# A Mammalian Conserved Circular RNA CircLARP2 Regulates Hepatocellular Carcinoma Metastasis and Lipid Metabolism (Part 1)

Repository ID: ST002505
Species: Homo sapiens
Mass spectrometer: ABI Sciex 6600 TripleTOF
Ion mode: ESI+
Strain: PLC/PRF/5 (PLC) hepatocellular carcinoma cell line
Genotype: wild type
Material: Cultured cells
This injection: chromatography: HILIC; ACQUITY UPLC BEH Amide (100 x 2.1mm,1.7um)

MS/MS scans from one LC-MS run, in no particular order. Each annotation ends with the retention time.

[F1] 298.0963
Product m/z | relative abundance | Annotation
45.0322 | 5 | 
61.0090 | 5 | 
75.0273 | 5 | C3H7S+
87.0399 | 15 | 
89.0573 | 5 | 
97.0269 | 5 | 
116.0522 | 5 | C5H10NS+ loss of C6H6N4O3
136.0641 | 100 | 
Interpretation: 5'-methylthioadenosine, CSCC1OC(n2cnc3c(N)ncnc32)C(O)C1O or a close isomer (C11H15N5O3S, [M+H]+). Class: 5'-deoxyribonucleosides. Elutes at 151 s.
Ranked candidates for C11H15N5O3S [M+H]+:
- 5'-methylthioadenosine, CSCC1OC(n2cnc3c(N)ncnc32)C(O)C1O 47%
- something else 53%

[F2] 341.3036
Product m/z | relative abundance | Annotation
57.0696 | 100 | C4H9+
71.0347 | 33 | 
71.0845 | 100 | C5H11+
81.0707 | 33 | C6H9+
85.0949 | 33 | 
85.1014 | 33 | C6H13+
89.0600 | 33 | 
95.0864 | 33 | C7H11+
152.0607 | 67 | 
181.0364 | 33 | 
Interpretation: Ion formula C21H41O3+; adduct and structure open. May be an in-source fragment. Elutes at 196 s.

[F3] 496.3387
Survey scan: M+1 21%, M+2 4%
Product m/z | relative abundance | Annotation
86.0947 | 3 | 
104.1057 | 71 | C5H14NO+
184.0723 | 100 | C5H15NO4P+
478.3253 | 12 | C24H49NO6P+ loss of H2O
496.3354 | 36 | C24H51NO7P+ (precursor)
Interpretation: Level 3: LPC 16:0 | C24H50NO7P | [M+H]+. Elutes at 188 s.

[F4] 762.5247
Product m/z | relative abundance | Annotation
184.0741 | 12 | 
265.2454 | 4 | 
311.2666 | 4 | 
577.4163 | 4 | 
577.5210 | 100 | C37H69O4+ loss of C3H8NO6P
762.5215 | 8 | C40H77NO10P+ (precursor)
Interpretation: PS 34:1, C40H76NO10P, [M+H]+; phosphatidylserine by its class-specific fragments. Elutes at 199 s.

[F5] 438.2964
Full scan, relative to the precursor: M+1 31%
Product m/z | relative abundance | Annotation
44.0484 | 28 | C2H6N+
155.0155 | 3 | 
266.2855 | 100 | C18H36N+ loss of C3H9O6P
284.2918 | 45 | 
364.2614 | 9 | C18H39NO4P+ loss of C3H6O2
420.2900 | 18 | C21H43NO5P+ loss of H2O
438.2910 | 10 | 
Interpretation: Lipid LPE O-16:1 (C21H44NO6P, [M+H]+); chains and positions are not fixed. Elutes at 186 s.

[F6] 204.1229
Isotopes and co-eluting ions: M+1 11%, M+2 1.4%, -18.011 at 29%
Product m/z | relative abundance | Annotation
44.0503 | 7 | C2H6N+ loss of C7H12O4
45.0341 | 6 | C2H5O+ loss of C7H13NO3
69.0670 | 10 | 
86.0972 | 100 | C5H12N+ loss of C4H6O4
Interpretation: Ion formula C9H18NO4+; adduct and structure open. Class: Carboxylic acids and derivatives. Elutes at 201 s.

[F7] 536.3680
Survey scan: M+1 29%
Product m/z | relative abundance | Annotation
86.0946 | 8 | 
104.1056 | 89 | C5H14NO+
147.0582 | 5 | 
184.0741 | 100 | 
258.1125 | 11 | 
281.0385 | 8 | 
281.0621 | 8 | 
385.2631 | 5 | 
415.0345 | 5 | 
459.2766 | 5 | 
518.3604 | 36 | C27H53NO6P+ loss of H2O
518.3796 | 17 | 
Interpretation: Lipid: LPC 19:1 (C27H54NO7P, [M+H]+). Elutes at 184 s.

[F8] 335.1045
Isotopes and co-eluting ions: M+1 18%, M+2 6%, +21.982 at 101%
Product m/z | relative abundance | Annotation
70.0245 | 4 | 
87.0281 | 5 | 
91.0522 | 19 | 
98.0233 | 20 | C4H4NO2+
114.0355 | 77 | 
128.0521 | 4 | 
142.0356 | 5 | 
143.0573 | 4 | 
160.0418 | 100 | C6H10NO2S+ loss of C10H9NO2
176.0642 | 97 | 
189.0663 | 11 | C10H9N2O2+ loss of C6H10O2S
Interpretation: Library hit: Penicillin G; C16H18N2O4S; [M+H]+; CC1(C)SC2C(N=C(O)Cc3ccccc3)C(=O)N2C1C(=O)O. Class: Carboxylic acids and derivatives. Elutes at 153 s.

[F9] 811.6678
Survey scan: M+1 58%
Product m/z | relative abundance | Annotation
184.0719 | 100 | C5H15NO4P+
793.6812 | 3 | 
811.6641 | 61 | C47H92N2O6P+ (precursor)
Interpretation: Lipid: SM 42:3;O2 (C47H91N2O6P, [M+H]+). Elutes at 170 s.

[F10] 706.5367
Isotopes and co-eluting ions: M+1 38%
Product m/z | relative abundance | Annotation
184.0723 | 100 | C5H15NO4P+
706.5364 | 65 | C38H77NO8P+ (precursor)
Interpretation: Ion C38H77NO8P+, likely [M+H]+ of C38H76NO8P; structure open. Class: Glycerophospholipids. Elutes at 148 s.

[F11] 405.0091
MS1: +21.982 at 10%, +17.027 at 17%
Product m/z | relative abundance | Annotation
97.0269 | 100 | C5H5O2+
113.0338 | 4 | 
114.0640 | 7 | 
Interpretation: Uridine 5'-diphosphate, O=c1ccn(C2OC(COP(=O)(O)OP(=O)(O)O)C(O)C2O)c(=O)[nH]1 or a close isomer (C9H14N2O12P2, [M+H]+). Class: Pyrimidine nucleotides. Elutes at 453 s.

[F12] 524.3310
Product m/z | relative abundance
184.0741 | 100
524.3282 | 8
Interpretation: Ion C25H51NO8P+, likely [M+H]+ of C25H50NO8P; structure open. Class: Glycerophospholipids. Elutes at 165 s.

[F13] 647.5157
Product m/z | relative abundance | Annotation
104.1084 | 8 | 
124.9952 | 8 | 
184.0759 | 100 | C12H10NO+
361.0793 | 8 | 
550.3526 | 8 | 
550.4119 | 8 | 
Interpretation: Ion C35H72N2O6P+, likely [M+H]+ of C35H71N2O6P; structure open. Class: Sphingolipids. Elutes at 176 s.

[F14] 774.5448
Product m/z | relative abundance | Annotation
107.0816 | 5 | 
121.0969 | 5 | 
184.0722 | 100 | C5H15NO4P+
185.0783 | 10 | 
305.2762 | 5 | 
385.2659 | 63 | 
390.2772 | 30 | 
390.3049 | 5 | 
508.2966 | 10 | 
633.5097 | 10 | 
633.5451 | 5 | 
716.5892 | 5 | 
731.4565 | 5 | 
731.5096 | 10 | 
756.4958 | 5 | 
756.5499 | 5 | 
772.1792 | 5 | 
Interpretation: Ion formula C45H77NO7P+; adduct and structure open. Class: Glycerophospholipids. Elutes at 136 s.

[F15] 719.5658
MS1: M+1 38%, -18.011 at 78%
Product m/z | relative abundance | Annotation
184.0722 | 100 | C5H15NO4P+
185.0783 | 3 | 
701.5545 | 3 | 
719.5677 | 33 | C39H80N2O7P+ (precursor)
Interpretation: Ion C39H80N2O7P+, likely [M+H]+ of C39H79N2O7P; structure open. Elutes at 182 s.

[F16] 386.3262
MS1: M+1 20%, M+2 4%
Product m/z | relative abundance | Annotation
60.0795 | 10 | C3H10N+
85.0274 | 100 | C4H5O2+
225.2068 | 4 | 
327.2488 | 8 | 
386.3279 | 36 | C22H44NO4+ (precursor)
Interpretation: acylcarnitine; CAR 15:0; C22H43NO4; [M+H]+. Elutes at 171 s.

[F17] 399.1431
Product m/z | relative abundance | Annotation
56.0455 | 7 | 
61.0122 | 7 | 
74.0578 | 7 | 
97.0269 | 59 | 
102.0568 | 18 | 
136.0623 | 51 | C5H6N5+ protonated adenine
145.0373 | 9 | 
163.0476 | 4 | 
250.0956 | 100 | C7H16N5O3S+ loss of C8H7NO2
298.0834 | 4 | 
298.1101 | 4 | 
Interpretation: [M+H]+, C15H22N6O5S, C[S+](CCC(N)C(=O)[O-])CC1OC(n2cnc3c(N)ncnc32)C(O)C1O, S-adenosyl-L-methionine [level 2]. Class: 5-deoxyribonucleosides. Elutes at 353 s.
